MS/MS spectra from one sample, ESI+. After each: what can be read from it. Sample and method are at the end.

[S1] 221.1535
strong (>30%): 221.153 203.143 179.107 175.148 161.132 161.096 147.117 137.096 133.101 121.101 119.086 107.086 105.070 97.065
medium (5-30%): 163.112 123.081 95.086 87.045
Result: The ion is C14H21O2+. (p = 1.00). tR 7.9 min.
Fragment ions: 221.153: C14H21O2+ precursor; 203.143: C14H19O+ loss of H2O; 179.107: C11H15O2+ loss of C3H6; 175.148: C13H19+ loss of CH2O2; 163.112: C11H15O+ loss of C3H6O; 161.132: C12H17+ loss of C2H4O2; 161.096: C11H13O+ loss of C3H8O; 147.117: C11H15+ loss of C3H6O2; 119.086: C9H11+; 107.086: C8H11+; 105.070: C8H9+; 97.065: C6H9O+; 95.086: C7H11+; 87.045: C4H7O2+

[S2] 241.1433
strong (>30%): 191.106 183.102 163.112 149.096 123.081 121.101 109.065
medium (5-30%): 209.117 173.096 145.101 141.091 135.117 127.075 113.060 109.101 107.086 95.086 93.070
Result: The ion is C13H21O4+. (p = 1.00). tR 7.9 min.
Fragment ions: 209.117: C12H17O3+ loss of CH4O; 191.106: C12H15O2+ loss of CH6O2; 183.102: C10H15O3+ loss of C3H6O; 173.096: C12H13O+ loss of CH8O3; 163.112: C11H15O+ loss of C2H6O3; 149.096: C10H13O+ loss of C3H8O3; 145.101: C11H13+ loss of C2H8O4; 141.091: C8H13O2+; 135.117: C10H15+; 127.075: C7H11O2+; 113.060: C6H9O2+; 109.101: C8H13+; 109.065: C7H9O+; 107.086: C8H11+; 95.086: C7H11+; 93.070: C7H9+

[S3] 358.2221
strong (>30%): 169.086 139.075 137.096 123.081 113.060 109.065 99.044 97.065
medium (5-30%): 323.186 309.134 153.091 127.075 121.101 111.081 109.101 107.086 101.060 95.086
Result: The ion is C18H32NO6+. (p = 1.00). tR 7.9 min.
Fragment ions: 323.186: C18H27O5+ loss of H2O + NH3; 169.086: C9H13O3+; 153.091: C9H13O2+; 139.075: C8H11O2+; 127.075: C7H11O2+; 113.060: C6H9O2+; 111.081: C7H11O+; 109.101: C8H13+; 109.065: C7H9O+; 107.086: C8H11+; 101.060: C5H9O2+; 99.044: C5H7O2+; 97.065: C6H9O+; 95.086: C7H11+

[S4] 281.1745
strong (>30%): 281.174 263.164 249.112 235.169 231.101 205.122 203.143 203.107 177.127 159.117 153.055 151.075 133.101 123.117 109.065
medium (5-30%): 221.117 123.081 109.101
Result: Likely formula C16H24O4 ([M+H]+, ion C16H25O4+). (p = 0.82). tR 7.9 min.
Fragment ions: 281.174: C16H25O4+ precursor; 263.164: C16H23O3+ loss of H2O; 235.169: C15H23O2+ loss of CH2O2; 221.117: C13H17O3+ loss of C3H8O; 205.122: C13H17O2+ loss of C3H8O2; 203.143: C14H19O+ loss of C2H6O3; 203.107: C13H15O2+ loss of C3H10O2; 177.127: C12H17O+; 159.117: C12H15+; 153.055: C8H9O3+; 151.075: C9H11O2+; 123.117: C9H15+; 109.101: C8H13+; 109.065: C7H9O+

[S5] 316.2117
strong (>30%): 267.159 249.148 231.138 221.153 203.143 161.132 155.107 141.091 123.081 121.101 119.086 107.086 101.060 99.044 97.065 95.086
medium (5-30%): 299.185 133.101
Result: The ion is C16H30NO5+. (p = 1.00). tR 7.9 min.
Fragment ions: 299.185: C16H27O5+ loss of NH3; 267.159: C15H23O4+ loss of CH7NO; 249.148: C15H21O3+ loss of CH9NO2; 231.138: C15H19O2+ loss of CH11NO3; 221.153: C14H21O2+ loss of C2H9NO3; 203.143: C14H19O+; 161.132: C12H17+; 155.107: C9H15O2+; 141.091: C8H13O2+; 119.086: C9H11+; 107.086: C8H11+; 101.060: C5H9O2+; 99.044: C5H7O2+; 97.065: C6H9O+; 95.086: C7H11+

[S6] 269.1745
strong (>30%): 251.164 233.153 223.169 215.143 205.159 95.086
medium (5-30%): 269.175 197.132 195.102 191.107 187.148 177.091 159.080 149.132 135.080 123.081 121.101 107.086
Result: The ion is C15H25O4+. (p = 0.99). tR 7.9 min.
Fragment ions: 269.175: C15H25O4+ precursor; 251.164: C15H23O3+ loss of H2O; 233.153: C15H21O2+ loss of 2 H2O; 223.169: C14H23O2+ loss of CH2O2; 215.143: C15H19O+ loss of 3 H2O; 205.159: C14H21O+ loss of CH2O2 + H2O; 197.132: C15H17+ loss of H8O4; 195.102: C11H15O3+ loss of C4H10O; 191.107: C12H15O2+ loss of C3H10O2; 187.148: C14H19+ loss of CH6O4; 149.132: C11H17+; 135.080: C9H11O+; 107.086: C8H11+; 95.086: C7H11+

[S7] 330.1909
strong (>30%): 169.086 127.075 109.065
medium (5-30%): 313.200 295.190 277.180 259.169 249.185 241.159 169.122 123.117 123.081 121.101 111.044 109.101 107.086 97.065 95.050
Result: Likely formula C16H24O6 ([M+NH4]+, ion C16H28NO6+). (p = 0.99). tR 7.9 min.
Fragment ions: 169.122: C10H17O2+; 169.086: C9H13O3+; 127.075: C7H11O2+; 123.117: C9H15+; 111.044: C6H7O2+; 109.101: C8H13+; 109.065: C7H9O+; 107.086: C8H11+; 97.065: C6H9O+; 95.050: C6H7O+

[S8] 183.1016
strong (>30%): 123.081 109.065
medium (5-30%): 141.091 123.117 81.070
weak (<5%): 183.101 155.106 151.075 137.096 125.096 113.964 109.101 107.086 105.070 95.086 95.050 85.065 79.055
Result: The ion is C10H15O3+. (p = 0.99). tR 7.9 min.
Fragment ions: 183.101: C10H15O3+ precursor; 141.091: C8H13O2+ loss of C2H2O; 109.065: C7H9O+ loss of C3H6O2; 95.086: C7H11+ loss of C3H4O3; 81.070: C6H9+

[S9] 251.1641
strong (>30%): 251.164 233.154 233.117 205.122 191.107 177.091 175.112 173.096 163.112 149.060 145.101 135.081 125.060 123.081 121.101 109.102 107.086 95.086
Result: The ion is C15H23O3+. (p = 1.00). tR 8.0 min.
Fragment ions: 251.164: C15H23O3+ precursor; 233.154: C15H21O2+ loss of H2O; 205.122: C13H17O2+ loss of C2H6O; 191.107: C12H15O2+ loss of C3H8O; 177.091: C11H13O2+ loss of C4H10O; 175.112: C12H15O+ loss of C3H8O2; 173.096: C12H13O+ loss of C3H10O2; 163.112: C11H15O+ loss of C4H8O2; 149.060: C9H9O2+; 145.101: C11H13+; 135.081: C9H11O+; 125.060: C7H9O2+; 109.102: C8H13+; 107.086: C8H11+; 95.086: C7H11+

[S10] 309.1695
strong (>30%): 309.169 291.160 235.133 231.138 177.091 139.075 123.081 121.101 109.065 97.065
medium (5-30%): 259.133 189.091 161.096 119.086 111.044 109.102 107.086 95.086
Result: Tentative composition C17H25O5+. (p = 0.76). tR 8.0 min.
Fragment ions: 309.169: C17H25O5+ precursor; 291.160: C17H23O4+ loss of H2O; 259.133: C16H19O3+ loss of CH6O2; 235.133: C14H19O3+ loss of C3H6O2; 231.138: C15H19O2+ loss of C2H6O3; 189.091: C12H13O2+; 177.091: C11H13O2+; 161.096: C11H13O+; 139.075: C8H11O2+; 119.086: C9H11+; 111.044: C6H7O2+; 109.102: C8H13+; 109.065: C7H9O+; 107.086: C8H11+; 97.065: C6H9O+; 95.086: C7H11+

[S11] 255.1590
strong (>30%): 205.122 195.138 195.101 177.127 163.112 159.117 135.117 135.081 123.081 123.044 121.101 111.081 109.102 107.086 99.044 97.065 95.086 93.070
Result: The ion is C14H23O4+. (p = 1.00). tR 8.0 min.
Fragment ions: 205.122: C13H17O2+ loss of CH6O2; 195.138: C12H19O2+ loss of C2H4O2; 195.101: C11H15O3+ loss of C3H8O; 177.127: C12H17O+ loss of C2H6O3; 163.112: C11H15O+ loss of C3H8O3; 159.117: C12H15+ loss of C2H8O4; 135.117: C10H15+; 135.081: C9H11O+; 123.044: C7H7O2+; 111.081: C7H11O+; 109.102: C8H13+; 107.086: C8H11+; 99.044: C5H7O2+; 97.065: C6H9O+; 95.086: C7H11+; 93.070: C7H9+

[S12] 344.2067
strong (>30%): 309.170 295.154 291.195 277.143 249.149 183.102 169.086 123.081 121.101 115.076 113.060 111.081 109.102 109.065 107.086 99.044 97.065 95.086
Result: Likely formula C17H26O6 ([M+NH4]+, ion C17H30NO6+). (p = 0.95). tR 8.0 min.
Fragment ions: 309.170: C17H25O5+ loss of H2O + NH3; 295.154: C16H23O5+ loss of CH7NO; 277.143: C16H21O4+ loss of CH9NO2; 249.149: C15H21O3+ loss of C2H9NO3; 183.102: C10H15O3+; 169.086: C9H13O3+; 115.076: C6H11O2+; 113.060: C6H9O2+; 111.081: C7H11O+; 109.102: C8H13+; 109.065: C7H9O+; 107.086: C8H11+; 99.044: C5H7O2+; 97.065: C6H9O+; 95.086: C7H11+

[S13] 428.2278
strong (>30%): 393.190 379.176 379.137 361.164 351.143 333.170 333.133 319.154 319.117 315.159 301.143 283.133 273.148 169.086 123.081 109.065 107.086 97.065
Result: Likely formula C21H30O8 ([M+NH4]+, ion C21H34NO8+). (p = 0.90). tR 8.0 min.
Fragment ions: 393.190: C21H29O7+ loss of H2O + NH3; 379.176: C20H27O7+ loss of CH7NO; 361.164: C20H25O6+ loss of CH9NO2; 333.170: C19H25O5+ loss of C2H9NO3; 333.133: C18H21O6+ loss of C3H13NO2; 319.154: C18H23O5+; 315.159: C19H23O4+; 301.143: C18H21O4+; 283.133: C18H19O3+; 169.086: C9H13O3+; 109.065: C7H9O+; 107.086: C8H11+; 97.065: C6H9O+

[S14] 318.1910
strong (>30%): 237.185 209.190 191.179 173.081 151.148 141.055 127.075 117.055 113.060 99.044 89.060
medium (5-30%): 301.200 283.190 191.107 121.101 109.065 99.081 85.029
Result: The ion is C15H28NO6+. (p = 0.99). tR 8.0 min.
Fragment ions: 209.190: C14H25O+; 191.179: C14H23+; 191.107: C12H15O2+; 173.081: C8H13O4+; 151.148: C11H19+; 141.055: C7H9O3+; 127.075: C7H11O2+; 117.055: C5H9O3+; 113.060: C6H9O2+; 109.065: C7H9O+; 99.081: C6H11O+; 99.044: C5H7O2+; 89.060: C4H9O2+; 85.029: C4H5O2+

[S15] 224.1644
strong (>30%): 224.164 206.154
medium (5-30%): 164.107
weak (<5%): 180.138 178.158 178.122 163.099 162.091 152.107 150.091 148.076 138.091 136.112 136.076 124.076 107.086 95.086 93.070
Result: Likely formula C13H21NO2 ([M+H]+, ion C13H22NO2+). (p = 0.86). tR 8.0 min.
Fragment ions: 224.164: C13H22NO2+ precursor; 206.154: C13H20NO+ loss of H2O; 178.122: C11H16NO+ loss of C2H6O; 164.107: C10H14NO+ loss of C3H8O; 152.107: C9H14NO+ loss of C4H8O; 150.091: C9H12NO+ loss of C4H10O

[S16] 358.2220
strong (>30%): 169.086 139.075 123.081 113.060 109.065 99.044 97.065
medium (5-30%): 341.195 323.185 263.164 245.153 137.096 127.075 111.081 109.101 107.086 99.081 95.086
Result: The ion is C18H32NO6+. (p = 0.97). tR 8.0 min.
Fragment ions: 341.195: C18H29O6+ loss of NH3; 323.185: C18H27O5+ loss of H2O + NH3; 263.164: C16H23O3+ loss of C2H9NO3; 245.153: C16H21O2+; 169.086: C9H13O3+; 139.075: C8H11O2+; 127.075: C7H11O2+; 113.060: C6H9O2+; 111.081: C7H11O+; 109.101: C8H13+; 109.065: C7H9O+; 107.086: C8H11+; 99.081: C6H11O+; 99.044: C5H7O2+; 97.065: C6H9O+; 95.086: C7H11+

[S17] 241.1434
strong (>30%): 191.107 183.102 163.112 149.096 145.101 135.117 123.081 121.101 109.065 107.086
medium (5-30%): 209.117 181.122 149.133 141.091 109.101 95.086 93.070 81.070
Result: The ion is C13H21O4+. (p = 1.00). tR 8.0 min.
Fragment ions: 209.117: C12H17O3+ loss of CH4O; 191.107: C12H15O2+ loss of CH6O2; 183.102: C10H15O3+ loss of C3H6O; 181.122: C11H17O2+ loss of C2H4O2; 163.112: C11H15O+ loss of C2H6O3; 149.133: C11H17+ loss of C2H4O4; 149.096: C10H13O+ loss of C3H8O3; 145.101: C11H13+ loss of C2H8O4; 141.091: C8H13O2+; 135.117: C10H15+; 109.101: C8H13+; 109.065: C7H9O+; 107.086: C8H11+; 95.086: C7H11+; 93.070: C7H9+; 81.070: C6H9+

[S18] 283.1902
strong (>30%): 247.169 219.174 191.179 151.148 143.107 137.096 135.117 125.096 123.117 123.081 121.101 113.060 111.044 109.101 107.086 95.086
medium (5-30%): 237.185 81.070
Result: The ion is C16H27O4+. (p = 0.99). tR 8.0 min.
Fragment ions: 247.169: C16H23O2+ loss of 2 H2O; 237.185: C15H25O2+ loss of CH2O2; 219.174: C15H23O+ loss of CH2O2 + H2O; 191.179: C14H23+ loss of C2H4O4; 151.148: C11H19+; 143.107: C8H15O2+; 135.117: C10H15+; 125.096: C8H13O+; 123.117: C9H15+; 113.060: C6H9O2+; 111.044: C6H7O2+; 109.101: C8H13+; 107.086: C8H11+; 95.086: C7H11+; 81.070: C6H9+

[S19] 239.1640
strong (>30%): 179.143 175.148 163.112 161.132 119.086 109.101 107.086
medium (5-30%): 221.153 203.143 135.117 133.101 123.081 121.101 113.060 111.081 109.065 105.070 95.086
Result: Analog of 7-methylidene-10-oxo-4-propan-2-ylundec-5-enoic acid (C=C(C=CC(CCC(=O)O)C(C)C)CCC(C)=O); mass difference -14.0157, -CH2. That gives C14H22O3 ([M+H]+). Most simply one CH2 fewer (demethylated form or lower homolog), position undetermined. The formula is firmer than the structure. tR 8.0 min.
Fragment ions: 221.153: C14H21O2+ loss of H2O; 203.143: C14H19O+ loss of 2 H2O; 179.143: C12H19O+ loss of C2H4O2; 175.148: C13H19+ loss of CH2O2 + H2O; 163.112: C11H15O+ loss of C3H8O2; 161.132: C12H17+ loss of C2H6O3; 135.117: C10H15+; 119.086: C9H11+; 113.060: C6H9O2+; 111.081: C7H11O+; 109.101: C8H13+; 109.065: C7H9O+; 107.086: C8H11+; 105.070: C8H9+; 95.086: C7H11+

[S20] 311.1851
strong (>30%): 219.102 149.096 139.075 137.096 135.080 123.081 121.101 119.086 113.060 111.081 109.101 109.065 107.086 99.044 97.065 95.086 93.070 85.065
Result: The ion is C17H27O5+. (p = 0.93). tR 8.1 min.
Fragment ions: 149.096: C10H13O+; 139.075: C8H11O2+; 135.080: C9H11O+; 119.086: C9H11+; 113.060: C6H9O2+; 111.081: C7H11O+; 109.101: C8H13+; 109.065: C7H9O+; 107.086: C8H11+; 99.044: C5H7O2+; 97.065: C6H9O+; 95.086: C7H11+; 93.070: C7H9+; 85.065: C5H9O+

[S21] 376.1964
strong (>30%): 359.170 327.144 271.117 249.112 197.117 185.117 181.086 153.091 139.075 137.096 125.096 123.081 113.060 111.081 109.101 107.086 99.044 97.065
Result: The ion is C17H30NO8+. (p = 1.00). tR 8.1 min.
Fragment ions: 359.170: C17H27O8+ loss of NH3; 327.144: C16H23O7+ loss of CH7NO; 271.117: C13H19O6+; 249.112: C14H17O4+; 197.117: C11H17O3+; 185.117: C10H17O3+; 181.086: C10H13O3+; 153.091: C9H13O2+; 139.075: C8H11O2+; 125.096: C8H13O+; 113.060: C6H9O2+; 111.081: C7H11O+; 109.101: C8H13+; 107.086: C8H11+; 99.044: C5H7O2+; 97.065: C6H9O+

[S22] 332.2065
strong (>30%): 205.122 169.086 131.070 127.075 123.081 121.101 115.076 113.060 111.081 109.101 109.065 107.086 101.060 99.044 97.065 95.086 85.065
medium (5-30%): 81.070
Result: The ion is C16H30NO6+. (p = 0.97). tR 8.1 min.
Fragment ions: 205.122: C13H17O2+; 169.086: C9H13O3+; 131.070: C6H11O3+; 127.075: C7H11O2+; 115.076: C6H11O2+; 113.060: C6H9O2+; 111.081: C7H11O+; 109.101: C8H13+; 109.065: C7H9O+; 107.086: C8H11+; 101.060: C5H9O2+; 99.044: C5H7O2+; 97.065: C6H9O+; 95.086: C7H11+; 85.065: C5H9O+; 81.070: C6H9+

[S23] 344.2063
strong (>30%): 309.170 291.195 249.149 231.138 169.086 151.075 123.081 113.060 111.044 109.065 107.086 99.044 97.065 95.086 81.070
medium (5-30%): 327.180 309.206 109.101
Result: Likely formula C17H26O6 ([M+NH4]+, ion C17H30NO6+). (p = 0.96). tR 8.1 min.
Fragment ions: 327.180: C17H27O6+ loss of NH3; 309.170: C17H25O5+ loss of H2O + NH3; 249.149: C15H21O3+ loss of C2H9NO3; 231.138: C15H19O2+; 169.086: C9H13O3+; 151.075: C9H11O2+; 113.060: C6H9O2+; 111.044: C6H7O2+; 109.101: C8H13+; 109.065: C7H9O+; 107.086: C8H11+; 99.044: C5H7O2+; 97.065: C6H9O+; 95.086: C7H11+; 81.070: C6H9+

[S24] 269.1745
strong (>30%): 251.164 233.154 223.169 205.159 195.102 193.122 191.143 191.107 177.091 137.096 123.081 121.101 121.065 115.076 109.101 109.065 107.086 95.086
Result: Likely formula C15H24O4 ([M+H]+, ion C15H25O4+). (p = 0.83). tR 8.1 min.
Fragment ions: 251.164: C15H23O3+ loss of H2O; 233.154: C15H21O2+ loss of 2 H2O; 223.169: C14H23O2+ loss of CH2O2; 205.159: C14H21O+ loss of CH2O2 + H2O; 195.102: C11H15O3+ loss of C4H10O; 193.122: C12H17O2+ loss of C3H8O2; 191.143: C13H19O+ loss of C2H6O3; 191.107: C12H15O2+ loss of C3H10O2; 121.065: C8H9O+; 115.076: C6H11O2+; 109.101: C8H13+; 109.065: C7H9O+; 107.086: C8H11+; 95.086: C7H11+

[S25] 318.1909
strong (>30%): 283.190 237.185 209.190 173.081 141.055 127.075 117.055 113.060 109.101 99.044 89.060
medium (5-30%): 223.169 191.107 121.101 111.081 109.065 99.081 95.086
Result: The ion is C15H28NO6+. (p = 0.99). tR 8.1 min.
Fragment ions: 223.169: C14H23O2+ loss of CH5NO4; 209.190: C14H25O+; 191.107: C12H15O2+; 173.081: C8H13O4+; 141.055: C7H9O3+; 127.075: C7H11O2+; 117.055: C5H9O3+; 113.060: C6H9O2+; 111.081: C7H11O+; 109.101: C8H13+; 109.065: C7H9O+; 99.081: C6H11O+; 99.044: C5H7O2+; 95.086: C7H11+; 89.060: C4H9O2+

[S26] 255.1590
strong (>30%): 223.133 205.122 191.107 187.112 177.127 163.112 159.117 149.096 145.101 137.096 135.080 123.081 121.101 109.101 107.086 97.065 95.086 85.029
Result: The ion is C14H23O4+. (p = 0.99). tR 8.1 min.
Fragment ions: 223.133: C13H19O3+ loss of CH4O; 205.122: C13H17O2+ loss of CH6O2; 191.107: C12H15O2+ loss of C2H8O2; 187.112: C13H15O+ loss of CH8O3; 177.127: C12H17O+ loss of C2H6O3; 163.112: C11H15O+ loss of C3H8O3; 159.117: C12H15+ loss of C2H8O4; 149.096: C10H13O+; 145.101: C11H13+; 135.080: C9H11O+; 109.101: C8H13+; 107.086: C8H11+; 97.065: C6H9O+; 95.086: C7H11+; 85.029: C4H5O2+

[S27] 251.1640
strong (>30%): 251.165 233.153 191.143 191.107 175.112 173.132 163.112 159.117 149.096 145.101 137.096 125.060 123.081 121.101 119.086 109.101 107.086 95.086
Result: The ion is C15H23O3+. (p = 1.00). tR 8.1 min.
Fragment ions: 251.165: C15H23O3+ precursor; 233.153: C15H21O2+ loss of H2O; 191.143: C13H19O+ loss of C2H4O2; 191.107: C12H15O2+ loss of C3H8O; 175.112: C12H15O+ loss of C3H8O2; 173.132: C13H17+ loss of C2H6O3; 163.112: C11H15O+ loss of C4H8O2; 159.117: C12H15+ loss of C3H8O3; 149.096: C10H13O+; 145.101: C11H13+; 125.060: C7H9O2+; 119.086: C9H11+; 109.101: C8H13+; 107.086: C8H11+; 95.086: C7H11+

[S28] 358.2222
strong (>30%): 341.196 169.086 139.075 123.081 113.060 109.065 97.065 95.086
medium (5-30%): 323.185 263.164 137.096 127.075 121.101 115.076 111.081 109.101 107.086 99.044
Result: Likely formula C18H28O6 ([M+NH4]+, ion C18H32NO6+). (p = 0.96). tR 8.1 min.
Fragment ions: 341.196: C18H29O6+ loss of NH3; 323.185: C18H27O5+ loss of H2O + NH3; 263.164: C16H23O3+ loss of C2H9NO3; 169.086: C9H13O3+; 139.075: C8H11O2+; 127.075: C7H11O2+; 115.076: C6H11O2+; 113.060: C6H9O2+; 111.081: C7H11O+; 109.101: C8H13+; 109.065: C7H9O+; 107.086: C8H11+; 99.044: C5H7O2+; 97.065: C6H9O+; 95.086: C7H11+

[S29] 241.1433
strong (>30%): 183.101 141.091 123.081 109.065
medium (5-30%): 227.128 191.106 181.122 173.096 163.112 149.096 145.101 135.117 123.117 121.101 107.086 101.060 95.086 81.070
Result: The ion is C13H21O4+. (p = 1.00). tR 8.1 min.
Fragment ions: 227.128: C12H19O4+ loss of CH2; 191.106: C12H15O2+ loss of CH6O2; 183.101: C10H15O3+ loss of C3H6O; 181.122: C11H17O2+ loss of C2H4O2; 173.096: C12H13O+ loss of CH8O3; 163.112: C11H15O+ loss of C2H6O3; 149.096: C10H13O+ loss of C3H8O3; 145.101: C11H13+ loss of C2H8O4; 141.091: C8H13O2+; 135.117: C10H15+; 123.117: C9H15+; 109.065: C7H9O+; 107.086: C8H11+; 101.060: C5H9O2+; 95.086: C7H11+; 81.070: C6H9+

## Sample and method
Source given for the study: environmental samples
Mass spectrometer: Q Exactive
Preparation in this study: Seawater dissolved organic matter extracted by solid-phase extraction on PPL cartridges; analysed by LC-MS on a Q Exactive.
Extract: solid-phase extraction, PPL cartridge
Setting: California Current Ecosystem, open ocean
Material: seawater dissolved organic matter
Project: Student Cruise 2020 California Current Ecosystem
